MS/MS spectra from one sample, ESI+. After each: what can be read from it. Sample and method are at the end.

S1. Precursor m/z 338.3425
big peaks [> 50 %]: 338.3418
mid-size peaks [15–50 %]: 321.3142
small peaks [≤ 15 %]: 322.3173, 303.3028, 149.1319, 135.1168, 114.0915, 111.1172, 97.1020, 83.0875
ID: Composition C22H44NO+; not identified further. Class: Fatty Acyls. (p = 1.00). Elutes at 723 s.
Peaks:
- 97.1020 C7H13+
- 111.1172 C8H15+
- 114.0915 C6H12NO+
- 135.1168 C10H15+
- 149.1319 C11H17+
- 303.3028 C22H39+ loss of H2O + NH3
- 321.3142 C22H41O+ loss of NH3
- 338.3418 precursor

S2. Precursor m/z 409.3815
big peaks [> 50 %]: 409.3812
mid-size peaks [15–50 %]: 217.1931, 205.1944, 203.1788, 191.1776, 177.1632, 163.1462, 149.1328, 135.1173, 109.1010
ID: Composition C30H49+; not identified further. (p = 1.00). Elutes at 813 s.
Peaks:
- 109.1010 C8H13+
- 135.1173 C10H15+
- 149.1328 C11H17+
- 163.1462 C12H19+
- 177.1632 C13H21+
- 191.1776 C14H23+
- 203.1788 C15H23+
- 205.1944 C15H25+
- 217.1931 C16H25+
- 409.3812 precursor

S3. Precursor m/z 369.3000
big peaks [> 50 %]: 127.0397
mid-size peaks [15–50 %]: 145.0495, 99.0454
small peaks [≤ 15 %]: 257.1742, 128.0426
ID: Likely formula C22H40O4 ([M+H]+, ion C22H41O4+). Class: Fatty Acyls. (p = 0.97). Elutes at 755 s.
Peaks:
- 99.0454 C5H7O2+
- 127.0397 C6H7O3+
- 145.0495 C6H9O4+

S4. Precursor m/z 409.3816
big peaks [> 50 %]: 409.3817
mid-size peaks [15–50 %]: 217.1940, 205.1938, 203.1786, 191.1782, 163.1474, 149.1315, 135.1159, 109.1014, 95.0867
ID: Composition C30H49+; not identified further. (p = 1.00). Elutes at 812 s.
Peaks:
- 95.0867 C7H11+
- 109.1014 C8H13+
- 135.1159 C10H15+
- 149.1315 C11H17+
- 163.1474 C12H19+
- 191.1782 C14H23+
- 203.1786 C15H23+
- 205.1938 C15H25+
- 217.1940 C16H25+
- 409.3817 precursor

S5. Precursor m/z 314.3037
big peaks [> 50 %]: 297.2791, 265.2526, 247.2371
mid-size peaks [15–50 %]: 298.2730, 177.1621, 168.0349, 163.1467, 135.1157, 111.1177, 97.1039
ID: Composition C19H40NO2+; not identified further. Class: Fatty Acyls. (p = 1.00). Elutes at 791 s.
Peaks:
- 111.1177 C8H15+
- 135.1157 C10H15+
- 163.1467 C12H19+
- 265.2526 C18H33O+ loss of CH7NO
- 297.2791 C19H37O2+ loss of NH3
- 298.2730 C18H36NO2+ loss of CH4

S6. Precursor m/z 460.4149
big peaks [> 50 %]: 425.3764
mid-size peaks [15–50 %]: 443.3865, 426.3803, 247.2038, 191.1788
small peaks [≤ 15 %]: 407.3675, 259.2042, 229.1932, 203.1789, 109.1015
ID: Composition C30H54NO2+; not identified further. (p = 1.00). Elutes at 708 s.
Peaks:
- 109.1015 C8H13+
- 191.1788 C14H23+
- 203.1789 C15H23+
- 229.1932 C17H25+
- 247.2038 C17H27O+
- 259.2042 C18H27O+
- 407.3675 C30H47+ loss of 2 H2O + NH3
- 425.3764 C30H49O+ loss of H2O + NH3
- 443.3865 C30H51O2+ loss of NH3

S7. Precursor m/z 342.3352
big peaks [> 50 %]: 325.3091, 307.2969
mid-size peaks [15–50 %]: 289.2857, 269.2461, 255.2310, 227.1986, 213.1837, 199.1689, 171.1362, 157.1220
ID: Composition C21H44NO2+; not identified further. (p = 0.98). Elutes at 736 s.
Peaks:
- 157.1220 C9H17O2+
- 171.1362 C10H19O2+
- 199.1689 C12H23O2+
- 213.1837 C13H25O2+
- 227.1986 C14H27O2+
- 255.2310 C16H31O2+ loss of C5H13N
- 269.2461 C17H33O2+ loss of C4H11N
- 289.2857 C21H37+ loss of 2 H2O + NH3
- 307.2969 C21H39O+ loss of H2O + NH3
- 325.3091 C21H41O2+ loss of NH3

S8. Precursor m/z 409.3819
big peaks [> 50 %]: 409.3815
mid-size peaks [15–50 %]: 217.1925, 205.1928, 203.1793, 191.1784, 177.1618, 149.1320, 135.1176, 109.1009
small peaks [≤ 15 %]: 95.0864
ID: Composition C30H49+; not identified further. (p = 1.00). Elutes at 797 s.
Peaks:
- 95.0864 C7H11+
- 109.1009 C8H13+
- 135.1176 C10H15+
- 149.1320 C11H17+
- 177.1618 C13H21+
- 191.1784 C14H23+
- 203.1793 C15H23+
- 205.1928 C15H25+
- 217.1925 C16H25+
- 409.3815 precursor

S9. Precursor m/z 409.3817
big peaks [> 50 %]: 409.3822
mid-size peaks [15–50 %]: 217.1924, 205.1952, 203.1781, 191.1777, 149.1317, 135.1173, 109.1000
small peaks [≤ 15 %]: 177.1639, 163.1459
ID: Composition C30H49+; not identified further. (p = 1.00). Elutes at 798 s.
Peaks:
- 109.1000 C8H13+
- 135.1173 C10H15+
- 149.1317 C11H17+
- 163.1459 C12H19+
- 177.1639 C13H21+
- 191.1777 C14H23+
- 203.1781 C15H23+
- 205.1952 C15H25+
- 217.1924 C16H25+
- 409.3822 precursor

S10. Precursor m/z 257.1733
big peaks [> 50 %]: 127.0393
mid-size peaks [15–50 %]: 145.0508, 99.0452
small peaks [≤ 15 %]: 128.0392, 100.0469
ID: Likely formula C14H24O4 ([M+H]+, ion C14H25O4+). (p = 0.97). Elutes at 758 s.
Peaks:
- 99.0452 C5H7O2+
- 127.0393 C6H7O3+
- 145.0508 C6H9O4+

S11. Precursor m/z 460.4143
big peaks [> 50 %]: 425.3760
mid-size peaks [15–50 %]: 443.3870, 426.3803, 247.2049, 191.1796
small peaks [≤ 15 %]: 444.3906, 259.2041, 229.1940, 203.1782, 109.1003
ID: Composition C30H54NO2+; not identified further. (p = 1.00). Elutes at 708 s.
Peaks:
- 109.1003 C8H13+
- 191.1796 C14H23+
- 203.1782 C15H23+
- 229.1940 C17H25+
- 247.2049 C17H27O+
- 259.2041 C18H27O+
- 425.3760 C30H49O+ loss of H2O + NH3
- 443.3870 C30H51O2+ loss of NH3

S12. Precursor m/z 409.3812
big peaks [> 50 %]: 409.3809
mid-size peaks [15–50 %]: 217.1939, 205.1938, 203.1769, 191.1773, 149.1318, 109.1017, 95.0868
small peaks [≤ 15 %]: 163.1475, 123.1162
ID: Composition C30H49+; not identified further. (p = 1.00). Elutes at 820 s.
Peaks:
- 95.0868 C7H11+
- 109.1017 C8H13+
- 123.1162 C9H15+
- 149.1318 C11H17+
- 163.1475 C12H19+
- 191.1773 C14H23+
- 203.1769 C15H23+
- 205.1938 C15H25+
- 217.1939 C16H25+
- 409.3809 precursor

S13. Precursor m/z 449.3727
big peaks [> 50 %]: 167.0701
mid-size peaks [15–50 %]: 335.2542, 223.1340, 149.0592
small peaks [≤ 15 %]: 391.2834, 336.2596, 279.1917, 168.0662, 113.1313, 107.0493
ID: Composition C27H49N2O3+; not identified further. Another ion of the same compound would help confirm this. (p = 0.95). Elutes at 730 s.
Peaks:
- 107.0493 C7H7O+
- 113.1313 C8H17+
- 149.0592 C9H9O2+
- 167.0701 C9H11O3+
- 168.0662 C8H10NO3+
- 223.1340 C13H19O3+
- 279.1917 C17H27O3+
- 335.2542 C21H35O3+

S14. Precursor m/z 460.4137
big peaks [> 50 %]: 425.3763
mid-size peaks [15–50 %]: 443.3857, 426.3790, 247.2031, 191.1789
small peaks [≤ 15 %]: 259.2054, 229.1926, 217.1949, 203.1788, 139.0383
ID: Likely formula C30H50O2 ([M+NH4]+, ion C30H54NO2+). (p = 0.97). Elutes at 709 s.
Peaks:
- 191.1789 C14H23+
- 203.1788 C15H23+
- 217.1949 C16H25+
- 229.1926 C17H25+
- 247.2031 C17H27O+
- 259.2054 C18H27O+
- 425.3763 C30H49O+ loss of H2O + NH3
- 443.3857 C30H51O2+ loss of NH3

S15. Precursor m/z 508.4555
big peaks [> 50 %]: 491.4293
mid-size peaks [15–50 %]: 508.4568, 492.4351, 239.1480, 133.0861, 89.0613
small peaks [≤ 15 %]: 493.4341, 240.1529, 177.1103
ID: Likely formula C28H58O6 ([M+NH4]+, ion C28H62NO6+). Class: Organooxygen compounds. (p = 0.99). Elutes at 771 s.
Peaks:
- 239.1480 C10H23O6+
- 491.4293 C28H59O6+ loss of NH3
- 508.4568 precursor
Structure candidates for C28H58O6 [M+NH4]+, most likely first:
- 0.44 2-[2-[2-[2-(2-octadecoxyethoxy)ethoxy]ethoxy]ethoxy]ethanol, CCCCCCCCCCCCCCCCCCOCCOCCOCCOCCOCCO
- 0.56 none of these

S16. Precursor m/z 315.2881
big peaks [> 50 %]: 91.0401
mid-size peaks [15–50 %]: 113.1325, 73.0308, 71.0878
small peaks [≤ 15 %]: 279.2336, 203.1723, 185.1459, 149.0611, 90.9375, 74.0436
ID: Likely formula C19H38O3 ([M+H]+, ion C19H39O3+). Class: Fatty Acyls. (p = 0.94). Elutes at 729 s.
Peaks:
- 91.0401 C3H7O3+
- 113.1325 C8H17+
Structure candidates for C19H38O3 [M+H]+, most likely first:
- 0.10 2-ethylhexyl 3-(2-ethylhexoxy)propanoate, CCCCC(CC)COCCC(=O)OCC(CC)CCCC
- 0.90 none of these

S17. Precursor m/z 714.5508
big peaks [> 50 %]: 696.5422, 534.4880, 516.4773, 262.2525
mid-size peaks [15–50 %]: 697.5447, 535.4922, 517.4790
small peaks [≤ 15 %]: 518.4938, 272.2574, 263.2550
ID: Likely formula C40H75NO9 ([M+H]+, ion C40H76NO9+). Class: Sphingolipids. (p = 0.99). Elutes at 777 s.
Peaks:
- 262.2525 C18H32N+
- 272.2574 C16H34NO2+
- 516.4773 C34H62NO2+
- 518.4938 C34H64NO2+
- 534.4880 C34H64NO3+
- 696.5422 C40H74NO8+ loss of H2O

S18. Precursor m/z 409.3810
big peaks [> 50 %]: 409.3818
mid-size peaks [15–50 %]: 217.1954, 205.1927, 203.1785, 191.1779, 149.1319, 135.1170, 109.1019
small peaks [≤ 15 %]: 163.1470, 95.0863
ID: Composition C30H49+; not identified further. (p = 1.00). Elutes at 800 s.
Peaks:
- 95.0863 C7H11+
- 109.1019 C8H13+
- 135.1170 C10H15+
- 149.1319 C11H17+
- 163.1470 C12H19+
- 191.1779 C14H23+
- 203.1785 C15H23+
- 205.1927 C15H25+
- 217.1954 C16H25+
- 409.3818 precursor

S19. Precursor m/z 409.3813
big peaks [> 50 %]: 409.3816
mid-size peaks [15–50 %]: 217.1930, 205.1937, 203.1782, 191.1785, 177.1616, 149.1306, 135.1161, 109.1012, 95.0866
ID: Composition C30H49+; not identified further. (p = 1.00). Elutes at 799 s.
Peaks:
- 95.0866 C7H11+
- 109.1012 C8H13+
- 135.1161 C10H15+
- 149.1306 C11H17+
- 177.1616 C13H21+
- 191.1785 C14H23+
- 203.1782 C15H23+
- 205.1937 C15H25+
- 217.1930 C16H25+
- 409.3816 precursor

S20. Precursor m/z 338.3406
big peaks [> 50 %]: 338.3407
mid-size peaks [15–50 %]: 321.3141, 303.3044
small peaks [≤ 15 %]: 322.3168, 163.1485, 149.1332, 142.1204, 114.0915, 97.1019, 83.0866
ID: Likely formula C22H43NO ([M+H]+, ion C22H44NO+). Class: Fatty Acyls. (p = 0.98). Elutes at 744 s.
Peaks:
- 83.0866 C6H11+
- 97.1019 C7H13+
- 114.0915 C6H12NO+
- 149.1332 C11H17+
- 163.1485 C12H19+
- 303.3044 C22H39+ loss of H2O + NH3
- 321.3141 C22H41O+ loss of NH3
- 338.3407 precursor

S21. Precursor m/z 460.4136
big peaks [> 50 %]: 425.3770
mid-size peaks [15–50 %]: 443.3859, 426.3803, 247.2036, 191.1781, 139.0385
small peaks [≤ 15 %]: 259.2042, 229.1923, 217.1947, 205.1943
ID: Likely formula C30H50O2 ([M+NH4]+, ion C30H54NO2+). (p = 0.96). Elutes at 709 s.
Peaks:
- 191.1781 C14H23+
- 205.1943 C15H25+
- 217.1947 C16H25+
- 229.1923 C17H25+
- 247.2036 C17H27O+
- 259.2042 C18H27O+
- 425.3770 C30H49O+ loss of H2O + NH3
- 443.3859 C30H51O2+ loss of NH3

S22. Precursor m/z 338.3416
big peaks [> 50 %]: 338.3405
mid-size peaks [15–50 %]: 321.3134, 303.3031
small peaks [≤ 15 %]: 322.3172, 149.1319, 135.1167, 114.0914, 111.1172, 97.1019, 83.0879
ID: Composition C22H44NO+; not identified further. Class: Fatty Acyls. (p = 1.00). Elutes at 721 s.
Peaks:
- 97.1019 C7H13+
- 111.1172 C8H15+
- 114.0914 C6H12NO+
- 135.1167 C10H15+
- 149.1319 C11H17+
- 303.3031 C22H39+ loss of H2O + NH3
- 321.3134 C22H41O+ loss of NH3
- 338.3405 precursor

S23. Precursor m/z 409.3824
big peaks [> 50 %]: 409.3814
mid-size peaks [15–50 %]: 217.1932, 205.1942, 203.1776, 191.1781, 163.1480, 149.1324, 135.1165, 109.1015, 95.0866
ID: Composition C30H49+; not identified further. (p = 1.00). Elutes at 817 s.
Peaks:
- 95.0866 C7H11+
- 109.1015 C8H13+
- 135.1165 C10H15+
- 149.1324 C11H17+
- 163.1480 C12H19+
- 191.1781 C14H23+
- 203.1776 C15H23+
- 205.1942 C15H25+
- 217.1932 C16H25+
- 409.3814 precursor

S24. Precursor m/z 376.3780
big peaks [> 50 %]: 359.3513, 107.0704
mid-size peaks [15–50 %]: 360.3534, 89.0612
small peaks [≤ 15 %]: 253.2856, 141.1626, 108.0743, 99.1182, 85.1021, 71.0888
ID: Likely formula C22H46O3 ([M+NH4]+, ion C22H50NO3+). (p = 0.97). Elutes at 781 s.
Peaks:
- 85.1021 C6H13+
- 99.1182 C7H15+
- 107.0704 C4H11O3+
- 359.3513 C22H47O3+ loss of NH3
Structure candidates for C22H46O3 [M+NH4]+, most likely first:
- 0.43 2-(2-octadecoxyethoxy)ethanol, CCCCCCCCCCCCCCCCCCOCCOCCO
- 0.03 2-[2-(16-methylheptadecoxy)ethoxy]ethanol, CC(C)CCCCCCCCCCCCCCCOCCOCCO
- 0.54 none of these

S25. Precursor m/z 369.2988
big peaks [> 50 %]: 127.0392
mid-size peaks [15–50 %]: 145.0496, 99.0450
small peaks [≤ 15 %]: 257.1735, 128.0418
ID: Likely formula C22H40O4 ([M+H]+, ion C22H41O4+). Class: Fatty Acyls. (p = 0.97). Elutes at 754 s.
Peaks:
- 99.0450 C5H7O2+
- 127.0392 C6H7O3+
- 145.0496 C6H9O4+

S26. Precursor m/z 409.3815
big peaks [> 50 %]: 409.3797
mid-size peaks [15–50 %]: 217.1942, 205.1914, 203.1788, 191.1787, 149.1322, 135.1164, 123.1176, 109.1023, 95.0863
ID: Composition C30H49+; not identified further. (p = 1.00). Elutes at 810 s.
Peaks:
- 95.0863 C7H11+
- 109.1023 C8H13+
- 123.1176 C9H15+
- 135.1164 C10H15+
- 149.1322 C11H17+
- 191.1787 C14H23+
- 203.1788 C15H23+
- 217.1942 C16H25+
- 409.3797 precursor

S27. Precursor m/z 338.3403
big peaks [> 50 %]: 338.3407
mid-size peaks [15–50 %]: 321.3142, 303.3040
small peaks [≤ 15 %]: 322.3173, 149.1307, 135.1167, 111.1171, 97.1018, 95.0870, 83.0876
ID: Composition C22H44NO+; not identified further. Class: Fatty Acyls. (p = 1.00). Elutes at 720 s.
Peaks:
- 95.0870 C7H11+
- 97.1018 C7H13+
- 111.1171 C8H15+
- 135.1167 C10H15+
- 149.1307 C11H17+
- 303.3040 C22H39+ loss of H2O + NH3
- 321.3142 C22H41O+ loss of NH3
- 338.3407 precursor

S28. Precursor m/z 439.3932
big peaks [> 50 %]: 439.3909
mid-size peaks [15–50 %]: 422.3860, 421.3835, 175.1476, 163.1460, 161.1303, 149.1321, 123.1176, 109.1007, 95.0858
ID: Composition C31H51O+; not identified further. Class: Prenol lipids. (p = 1.00). Elutes at 822 s.
Peaks:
- 95.0858 C7H11+
- 109.1007 C8H13+
- 123.1176 C9H15+
- 149.1321 C11H17+
- 161.1303 C12H17+
- 163.1460 C12H19+
- 175.1476 C13H19+
- 421.3835 C31H49+ loss of H2O
- 439.3909 precursor

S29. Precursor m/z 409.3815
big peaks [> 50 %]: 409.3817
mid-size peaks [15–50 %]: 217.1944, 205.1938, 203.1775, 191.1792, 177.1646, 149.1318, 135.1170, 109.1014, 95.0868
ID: Composition C30H49+; not identified further. (p = 1.00). Elutes at 815 s.
Peaks:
- 95.0868 C7H11+
- 109.1014 C8H13+
- 135.1170 C10H15+
- 149.1318 C11H17+
- 177.1646 C13H21+
- 191.1792 C14H23+
- 203.1775 C15H23+
- 205.1938 C15H25+
- 217.1944 C16H25+
- 409.3817 precursor

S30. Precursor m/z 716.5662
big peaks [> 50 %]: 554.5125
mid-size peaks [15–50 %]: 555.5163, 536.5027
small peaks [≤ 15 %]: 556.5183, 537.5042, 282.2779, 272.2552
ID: Composition C40H78NO9+; not identified further. (p = 0.97). Elutes at 810 s.
Peaks:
- 272.2552 C16H34NO2+
- 536.5027 C34H66NO3+
- 554.5125 C34H68NO4+

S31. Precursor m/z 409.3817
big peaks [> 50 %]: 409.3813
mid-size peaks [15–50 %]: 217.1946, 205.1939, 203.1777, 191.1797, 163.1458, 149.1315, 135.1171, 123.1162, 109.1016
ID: Composition C30H49+; not identified further. (p = 1.00). Elutes at 823 s.
Peaks:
- 109.1016 C8H13+
- 123.1162 C9H15+
- 135.1171 C10H15+
- 149.1315 C11H17+
- 191.1797 C14H23+
- 203.1777 C15H23+
- 205.1939 C15H25+
- 217.1946 C16H25+
- 409.3813 precursor

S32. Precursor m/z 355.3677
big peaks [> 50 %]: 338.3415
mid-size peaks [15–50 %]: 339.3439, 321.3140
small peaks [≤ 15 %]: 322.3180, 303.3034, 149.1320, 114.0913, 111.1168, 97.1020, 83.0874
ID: Best ion formula, uncertain: C22H47N2O+. (p = 0.81). Elutes at 723 s.
Peaks:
- 97.1020 C7H13+
- 338.3415 C22H44NO+ loss of NH3

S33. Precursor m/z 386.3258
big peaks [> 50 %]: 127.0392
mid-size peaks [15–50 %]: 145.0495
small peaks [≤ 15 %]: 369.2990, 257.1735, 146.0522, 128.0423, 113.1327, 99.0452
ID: Likely formula C22H40O4 ([M+NH4]+, ion C22H44NO4+). Class: Fatty Acyls. (p = 0.98). Elutes at 754 s.
Peaks:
- 99.0452 C5H7O2+
- 113.1327 C8H17+
- 127.0392 C6H7O3+
- 145.0495 C6H9O4+
- 257.1735 C14H25O4+
- 369.2990 C22H41O4+ loss of NH3

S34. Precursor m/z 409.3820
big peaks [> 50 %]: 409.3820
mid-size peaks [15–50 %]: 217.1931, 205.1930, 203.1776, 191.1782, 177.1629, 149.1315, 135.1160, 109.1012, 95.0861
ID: Composition C30H49+; not identified further. (p = 1.00). Elutes at 810 s.
Peaks:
- 95.0861 C7H11+
- 109.1012 C8H13+
- 135.1160 C10H15+
- 149.1315 C11H17+
- 177.1629 C13H21+
- 191.1782 C14H23+
- 203.1776 C15H23+
- 205.1930 C15H25+
- 217.1931 C16H25+
- 409.3820 precursor

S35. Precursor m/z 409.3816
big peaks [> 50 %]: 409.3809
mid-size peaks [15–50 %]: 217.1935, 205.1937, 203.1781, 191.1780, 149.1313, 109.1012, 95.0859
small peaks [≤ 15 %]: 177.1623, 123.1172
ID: Composition C30H49+; not identified further. (p = 1.00). Elutes at 801 s.
Peaks:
- 95.0859 C7H11+
- 109.1012 C8H13+
- 123.1172 C9H15+
- 149.1313 C11H17+
- 177.1623 C13H21+
- 191.1780 C14H23+
- 203.1781 C15H23+
- 205.1937 C15H25+
- 217.1935 C16H25+
- 409.3809 precursor

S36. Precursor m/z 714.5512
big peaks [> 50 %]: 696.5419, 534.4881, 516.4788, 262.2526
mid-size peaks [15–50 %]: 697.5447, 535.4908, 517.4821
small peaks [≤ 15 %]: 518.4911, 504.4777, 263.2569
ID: Likely formula C40H75NO9 ([M+H]+, ion C40H76NO9+). Class: Sphingolipids. (p = 0.99). Elutes at 779 s.
Peaks:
- 262.2526 C18H32N+
- 504.4777 C33H62NO2+
- 516.4788 C34H62NO2+
- 518.4911 C34H64NO2+
- 534.4881 C34H64NO3+
- 696.5419 C40H74NO8+ loss of H2O

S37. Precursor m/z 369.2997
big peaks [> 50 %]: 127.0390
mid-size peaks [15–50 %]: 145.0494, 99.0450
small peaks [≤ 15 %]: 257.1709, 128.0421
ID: Likely formula C22H40O4 ([M+H]+, ion C22H41O4+). Class: Fatty Acyls. (p = 0.97). Elutes at 761 s.
Peaks:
- 99.0450 C5H7O2+
- 127.0390 C6H7O3+
- 145.0494 C6H9O4+

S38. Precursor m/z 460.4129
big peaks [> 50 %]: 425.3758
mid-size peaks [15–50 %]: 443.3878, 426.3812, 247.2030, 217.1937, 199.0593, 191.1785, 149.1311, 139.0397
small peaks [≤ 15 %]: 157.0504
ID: Likely formula C30H50O2 ([M+NH4]+, ion C30H54NO2+). (p = 0.94). Elutes at 710 s.
Peaks:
- 149.1311 C11H17+
- 191.1785 C14H23+
- 217.1937 C16H25+
- 247.2030 C17H27O+
- 425.3758 C30H49O+ loss of H2O + NH3
- 443.3878 C30H51O2+ loss of NH3

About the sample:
Species: Euphorbia segetalis
Mass spectrometer: Maxis II q-TOF
Preparation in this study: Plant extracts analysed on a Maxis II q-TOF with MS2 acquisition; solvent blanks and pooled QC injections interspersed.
Material: stem
Title: Various plant parts
